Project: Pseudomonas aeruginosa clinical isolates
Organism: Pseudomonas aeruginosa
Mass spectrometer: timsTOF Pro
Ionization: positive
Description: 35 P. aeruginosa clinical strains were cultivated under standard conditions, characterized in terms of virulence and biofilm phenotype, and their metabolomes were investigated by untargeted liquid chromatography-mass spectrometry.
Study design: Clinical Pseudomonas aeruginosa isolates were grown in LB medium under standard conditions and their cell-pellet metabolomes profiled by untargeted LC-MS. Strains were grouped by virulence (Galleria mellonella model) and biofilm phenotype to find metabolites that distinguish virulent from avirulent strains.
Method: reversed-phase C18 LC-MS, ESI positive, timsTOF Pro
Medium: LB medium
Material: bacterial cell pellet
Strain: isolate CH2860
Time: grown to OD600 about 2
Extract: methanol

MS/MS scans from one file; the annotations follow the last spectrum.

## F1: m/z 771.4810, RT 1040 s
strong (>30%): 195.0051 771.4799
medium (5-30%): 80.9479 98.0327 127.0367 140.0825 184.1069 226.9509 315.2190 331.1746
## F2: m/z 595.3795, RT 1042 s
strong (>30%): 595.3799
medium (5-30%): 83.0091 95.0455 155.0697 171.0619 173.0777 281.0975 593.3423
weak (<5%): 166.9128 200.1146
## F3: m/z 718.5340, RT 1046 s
strong (>30%): 577.5179 [C37H69O4+] 578.5215
medium (5-30%): 57.0692 [C4H9+] 69.0693 [C5H9+] 71.0849 [C5H11+] 81.0692 [C6H9+] 83.0847 [C6H11+] 95.0860 [C7H11+] 313.2739 [C19H37O3+] 579.5261
## F4: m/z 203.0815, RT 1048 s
strong (>30%): 185.0717 [C11H9N2O+ (loss of H2O)] 203.0822 [C11H11N2O2+ (precursor)]
medium (5-30%): 51.0233 [C4H3+] 89.0333 130.0645 [C9H8N+ (loss of C2H3NO2)] 141.0535 156.0704 186.0730
## F5: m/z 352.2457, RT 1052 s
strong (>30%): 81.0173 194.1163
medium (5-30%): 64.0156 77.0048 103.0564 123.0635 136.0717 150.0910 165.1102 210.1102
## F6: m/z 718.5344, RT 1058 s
strong (>30%): 577.5182 [C37H69O4+] 578.5218
medium (5-30%): 55.0537 [C4H7+] 57.0694 [C4H9+] 67.0532 69.0694 [C5H9+] 81.0699 [C6H9+] 83.0838 95.0851 [C7H11+] 579.5302
## F7: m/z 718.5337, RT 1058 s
strong (>30%): 577.5173 [C37H69O4+] 578.5214
medium (5-30%): 57.0691 [C4H9+] 71.0854 [C5H11+] 83.0854 [C6H11+] 95.0857 [C7H11+] 282.2778 579.5295
## F8: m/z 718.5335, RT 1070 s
strong (>30%): 577.5176 [C37H69O4+]
medium (5-30%): 55.0526 57.0695 [C4H9+] 71.0853 [C5H11+] 81.0695 [C6H9+] 95.0857 [C7H11+] 265.2506 282.2795 [C18H36NO+] 578.5213 579.5267
## F9: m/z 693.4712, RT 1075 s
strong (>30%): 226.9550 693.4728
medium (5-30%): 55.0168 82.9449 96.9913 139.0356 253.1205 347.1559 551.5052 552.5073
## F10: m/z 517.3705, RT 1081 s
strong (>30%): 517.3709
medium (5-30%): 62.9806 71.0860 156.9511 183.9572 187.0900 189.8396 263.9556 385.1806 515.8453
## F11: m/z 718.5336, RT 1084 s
strong (>30%): 577.5180 [C37H69O4+] 578.5201
medium (5-30%): 55.0532 69.0691 [C5H9+] 71.0844 81.0698 [C6H9+] 85.1004 [C6H13+] 95.0851 [C7H11+] 282.2793 [C18H36NO+] 579.5233
## F12: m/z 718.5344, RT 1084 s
strong (>30%): 577.5180 [C37H69O4+]
medium (5-30%): 55.0533 [C4H7+] 57.0694 [C4H9+] 71.0849 [C5H11+] 81.0696 [C6H9+] 83.0855 [C6H11+] 95.0854 [C7H11+] 578.5215 579.5274
weak (<5%): 239.2367 [C16H31O+]

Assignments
F1 (771.4810): Not annotated.
F2 (595.3795): Unknown.
F3 (718.5340): Lipid: PE 34:1 (C39H76NO8P, [M+H]+). Sum composition; the individual chains are not resolved.
F4 (203.0815): C11H11N2O2+; most likely C11H10N2O2 as [M+H]+. No structure assigned.
Possible structures for C11H10N2O2 [M+H]+ (probability): Vasicinone, O=c1c2ccccc2nc2n1CCC2O: 17%; none of these: 83%
F5 (352.2457): Not annotated.
F6 (718.5344): [M+H]+ of PE 34:1, C39H76NO8P (rule-based lipid annotation).
F7 (718.5337): [M+H]+ of PE 34:1, C39H76NO8P (rule-based lipid annotation).
F8 (718.5335): Fragments are those of a phosphatidylethanolamine. Mass fits PE 34:1, C39H76NO8P, as [M+H]+.
F9 (693.4712): Unknown.
F10 (517.3705): No confident match or formula.
F11 (718.5336): Fragments are those of a phosphatidylethanolamine. Mass fits PE 34:1, C39H76NO8P, as [M+H]+.
F12 (718.5344): [M+H]+ of PE 34:1, C39H76NO8P (rule-based lipid annotation).
